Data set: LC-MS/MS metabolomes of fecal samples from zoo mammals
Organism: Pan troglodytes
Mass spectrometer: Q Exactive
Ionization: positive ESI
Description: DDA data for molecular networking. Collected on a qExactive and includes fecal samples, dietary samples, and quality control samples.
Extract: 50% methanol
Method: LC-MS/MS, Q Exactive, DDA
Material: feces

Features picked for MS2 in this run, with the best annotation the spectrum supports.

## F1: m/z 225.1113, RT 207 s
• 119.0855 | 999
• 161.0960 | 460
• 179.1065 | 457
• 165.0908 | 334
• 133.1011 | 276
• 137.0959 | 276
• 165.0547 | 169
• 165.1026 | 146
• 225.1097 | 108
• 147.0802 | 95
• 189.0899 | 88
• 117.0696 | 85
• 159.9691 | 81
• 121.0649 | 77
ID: Ion C12H17O4+, likely [M+H]+ of C12H16O4; structure open. (p = 0.71).
Peaks:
  117.0696: C9H9+ (loss of C3H8O4)
  119.0855: C9H11+ (loss of C3H6O4)
  121.0649: C8H9O+ (loss of C4H8O3)
  133.1011: C10H13+ (loss of C2H4O4)
  137.0959: C9H13O+ (loss of C3H4O3)
  147.0802: C10H11O+ (loss of C2H6O3)
  161.0960: C11H13O+ (loss of CH2O2 + H2O)
  165.0547: C9H9O3+ (loss of C3H8O)
  165.0908: C10H13O2+ (loss of C2H4O2)
  179.1065: C11H15O2+ (loss of CH2O2)
  189.0899: C12H13O2+ (loss of 2 H2O)
  225.1097: C12H17O4+ (precursor)

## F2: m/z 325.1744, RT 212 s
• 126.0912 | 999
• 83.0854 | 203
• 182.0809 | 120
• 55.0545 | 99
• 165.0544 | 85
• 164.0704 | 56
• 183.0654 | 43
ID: Tentative composition C16H25N2O5+. (p = 0.58).
Peaks:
  55.0545: C4H7+
  83.0854: C6H11+
  126.0912: C7H12NO+ (loss of C9H13NO4)
  164.0704: C9H10NO2+ (loss of C7H15NO3)
  165.0544: C9H9O3+ (loss of C7H16N2O2)
  182.0809: C9H12NO3+ (loss of C7H13NO2)
  183.0654: C9H11O4+ (loss of C7H14N2O)

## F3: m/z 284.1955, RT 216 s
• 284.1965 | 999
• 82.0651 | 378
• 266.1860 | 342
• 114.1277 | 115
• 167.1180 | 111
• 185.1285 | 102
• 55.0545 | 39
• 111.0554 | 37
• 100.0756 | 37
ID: Tentative composition C14H26N3O3+. (p = 0.66).
Peaks:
  55.0545: C4H7+
  82.0651: C5H8N+
  100.0756: C5H10NO+ (loss of C9H16N2O2)
  111.0554: C5H7N2O+ (loss of C9H19NO2)
  114.1277: C7H16N+ (loss of C7H10N2O3)
  167.1180: C9H15N2O+ (loss of C5H11NO2)
  185.1285: C9H17N2O2+ (loss of C5H9NO)
  266.1860: C14H24N3O2+ (loss of H2O)
  284.1965: C14H26N3O3+ (precursor)

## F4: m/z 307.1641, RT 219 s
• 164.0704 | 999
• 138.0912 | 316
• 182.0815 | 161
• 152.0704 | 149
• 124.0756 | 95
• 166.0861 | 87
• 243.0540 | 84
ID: Composition C16H23N2O4+; not identified further. (p = 0.99).
Peaks:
  124.0756: C7H10NO+ (loss of C9H13NO3)
  138.0912: C8H12NO+ (loss of C8H11NO3)
  152.0704: C8H10NO2+ (loss of C8H13NO2)
  164.0704: C9H10NO2+ (loss of C7H13NO2)
  166.0861: C9H12NO2+ (loss of C7H11NO2)
  182.0815: C9H12NO3+ (loss of C7H11NO)

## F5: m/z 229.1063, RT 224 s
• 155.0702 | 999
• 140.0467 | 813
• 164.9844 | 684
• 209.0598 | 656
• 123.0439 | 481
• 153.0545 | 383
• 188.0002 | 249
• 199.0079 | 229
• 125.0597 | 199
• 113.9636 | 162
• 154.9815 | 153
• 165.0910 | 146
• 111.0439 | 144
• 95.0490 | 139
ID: Ion C11H17O5+, likely [M+H]+ of C11H16O5; structure open. (p = 0.99).
Structure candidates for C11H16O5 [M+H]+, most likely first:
  3-(2,6-dimethoxyphenoxy)propane-1,2-diol, COc1cccc(OC)c1OCC(O)CO (0.48)
  3-(2,3-dimethoxyphenoxy)propane-1,2-diol, COc1cccc(OCC(O)CO)c1OC (0.05)
  not listed (0.47)
Peaks:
  95.0490: C6H7O+ (loss of C5H10O4)
  111.0439: C6H7O2+ (loss of C5H10O3)
  123.0439: C7H7O2+ (loss of C4H10O3)
  125.0597: C7H9O2+ (loss of C4H8O3)
  140.0467: C7H8O3+•
  153.0545: C8H9O3+ (loss of C3H8O2)
  155.0702: C8H11O3+ (loss of C3H6O2)
  165.0910: C10H13O2+ (loss of CH2O2 + H2O)

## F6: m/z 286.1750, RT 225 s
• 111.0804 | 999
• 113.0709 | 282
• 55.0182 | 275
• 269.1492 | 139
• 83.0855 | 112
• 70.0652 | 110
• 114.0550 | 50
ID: Level 3: related to the [M+H]+ ion of a known compound, NC(=O)NCCCC(NCc1ccco1)C(=O)O, with +C2H6 (+30.0470 Da). Formula C13H23N3O4, [M+H]+. The link is tentative.
Peaks:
  70.0652: C4H8N+
  83.0855: C6H11+
  111.0804: C7H11O+ (loss of C6H13N3O3)
  113.0709: C5H9N2O+ (loss of C8H15NO3)
  114.0550: C5H8NO2+ (loss of C8H16N2O2)
  269.1492: C13H21N2O4+ (loss of NH3)

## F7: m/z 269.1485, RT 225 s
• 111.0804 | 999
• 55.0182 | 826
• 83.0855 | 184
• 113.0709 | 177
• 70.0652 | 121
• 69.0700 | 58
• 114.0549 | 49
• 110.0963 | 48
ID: Tentative composition C13H21N2O4+. (p = 0.62).
Peaks:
  55.0182: C3H3O+
  69.0700: C5H9+
  70.0652: C4H8N+ (loss of C9H13NO4)
  83.0855: C6H11+ (loss of C7H10N2O4)
  110.0963: C7H12N+ (loss of C6H9NO4)
  111.0804: C7H11O+ (loss of C6H10N2O3)
  113.0709: C5H9N2O+ (loss of C8H12O3)
  114.0549: C5H8NO2+ (loss of C8H13NO2)

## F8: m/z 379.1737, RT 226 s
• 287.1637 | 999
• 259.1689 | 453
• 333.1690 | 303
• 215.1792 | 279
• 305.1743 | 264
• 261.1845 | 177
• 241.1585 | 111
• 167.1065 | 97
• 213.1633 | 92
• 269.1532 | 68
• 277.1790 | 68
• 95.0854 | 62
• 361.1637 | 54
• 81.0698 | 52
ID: Ion C20H27O7+, likely [M+H]+ of C20H26O7; structure open. (p = 0.86).
Structure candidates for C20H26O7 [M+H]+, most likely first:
  gibberellin A17, C=C1CC23CC1(O)CCC2C1(C(=O)O)CCCC(C)(C(=O)O)C1C3C(=O)O (0.08)
  Viburspiran, CCCCCC1C2C(=O)OC(=O)C23CCC12C(=O)OC(=O)C2CC(C)C3O (0.08)
  not listed (0.84)
Peaks:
  81.0698: C6H9+
  95.0854: C7H11+
  167.1065: C10H15O2+
  213.1633: C16H21+ (loss of C4H6O7)
  215.1792: C16H23+ (loss of C4H4O7)
  241.1585: C17H21O+ (loss of C3H6O6)
  259.1689: C17H23O2+ (loss of C3H4O5)
  261.1845: C17H25O2+ (loss of C3H2O5)
  269.1532: C18H21O2+ (loss of C2H6O5)
  277.1790: C17H25O3+ (loss of C3H2O4)
  287.1637: C18H23O3+ (loss of C2H4O4)
  305.1743: C18H25O4+ (loss of C2H2O3)
  333.1690: C19H25O5+ (loss of CH2O2)
  361.1637: C20H25O6+ (loss of H2O)

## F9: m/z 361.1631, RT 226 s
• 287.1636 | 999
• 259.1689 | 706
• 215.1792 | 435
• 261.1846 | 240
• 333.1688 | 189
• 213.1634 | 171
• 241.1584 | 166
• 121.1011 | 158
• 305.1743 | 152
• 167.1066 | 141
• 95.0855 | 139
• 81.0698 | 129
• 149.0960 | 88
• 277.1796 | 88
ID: Composition C20H25O6+; not identified further. (p = 0.98).
Peaks:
  81.0698: C6H9+
  95.0855: C7H11+
  121.1011: C9H13+
  149.0960: C10H13O+
  167.1066: C10H15O2+ (loss of C10H10O4)
  213.1634: C16H21+ (loss of C4H4O6)
  215.1792: C16H23+ (loss of C4H2O6)
  241.1584: C17H21O+ (loss of C3H4O5)
  259.1689: C17H23O2+ (loss of C3H2O4)
  261.1846: C17H25O2+ (loss of C3O4)
  277.1796: C17H25O3+ (loss of C3O3)
  287.1636: C18H23O3+ (loss of C2H2O3)
  305.1743: C18H25O4+ (loss of C2O2)
  333.1688: C19H25O5+ (loss of CO)

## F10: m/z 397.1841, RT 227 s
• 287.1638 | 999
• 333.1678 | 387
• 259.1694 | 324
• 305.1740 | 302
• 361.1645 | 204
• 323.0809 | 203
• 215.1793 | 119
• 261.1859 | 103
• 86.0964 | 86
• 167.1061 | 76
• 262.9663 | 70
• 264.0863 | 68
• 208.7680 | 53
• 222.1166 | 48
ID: Ion C20H29O8+, likely [M+H]+ of C20H28O8; structure open. (p = 0.92).
Peaks:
  167.1061: C10H15O2+
  215.1793: C16H23+ (loss of C4H6O8)
  259.1694: C17H23O2+ (loss of C3H6O6)
  287.1638: C18H23O3+ (loss of C2H6O5)
  305.1740: C18H25O4+ (loss of C2H4O4)
  361.1645: C20H25O6+ (loss of 2 H2O)

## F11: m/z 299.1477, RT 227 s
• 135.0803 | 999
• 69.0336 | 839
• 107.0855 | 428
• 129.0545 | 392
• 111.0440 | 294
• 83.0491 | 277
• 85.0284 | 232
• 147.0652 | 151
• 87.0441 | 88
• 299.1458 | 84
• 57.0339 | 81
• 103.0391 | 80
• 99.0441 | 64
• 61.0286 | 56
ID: Ion C15H23O6+, likely [M+H]+ of C15H22O6; structure open. (p = 0.98).
Structure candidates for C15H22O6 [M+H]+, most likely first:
  Cc1ccc(C2OCC(O)C(C(O)C(O)CO)O2)cc1C (0.14)
  Cc1ccc(C2OC(CO)C(O)C(C(O)CO)O2)cc1C (0.11)
  Cc1ccc(C2OCC(O)C(C(O)C(O)CO)O2)c(C)c1 (0.05)
  not listed (0.70)
Peaks:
  57.0339: C3H5O+
  61.0286: C2H5O2+
  69.0336: C4H5O+
  83.0491: C5H7O+
  85.0284: C4H5O2+
  87.0441: C4H7O2+
  99.0441: C5H7O2+
  103.0391: C4H7O3+ (loss of C11H16O3)
  107.0855: C8H11+ (loss of C7H12O6)
  111.0440: C6H7O2+ (loss of C9H16O4)
  129.0545: C6H9O3+ (loss of C9H14O3)
  135.0803: C9H11O+ (loss of C6H12O5)
  147.0652: C6H11O4+ (loss of C9H12O2)
  299.1458: C15H23O6+ (precursor)

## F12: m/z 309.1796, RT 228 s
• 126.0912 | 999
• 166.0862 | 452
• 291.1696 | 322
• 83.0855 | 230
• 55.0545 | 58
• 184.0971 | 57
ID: Formula C16H24N2O4 ([M+H]+), rings plus double bonds: 6. No structure assigned.
Peaks:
  55.0545: C4H7+
  83.0855: C6H11+
  126.0912: C7H12NO+ (loss of C9H13NO3)
  166.0862: C9H12NO2+ (loss of C7H13NO2)
  184.0971: C9H14NO3+ (loss of C7H11NO)
  291.1696: C16H23N2O3+ (loss of H2O)
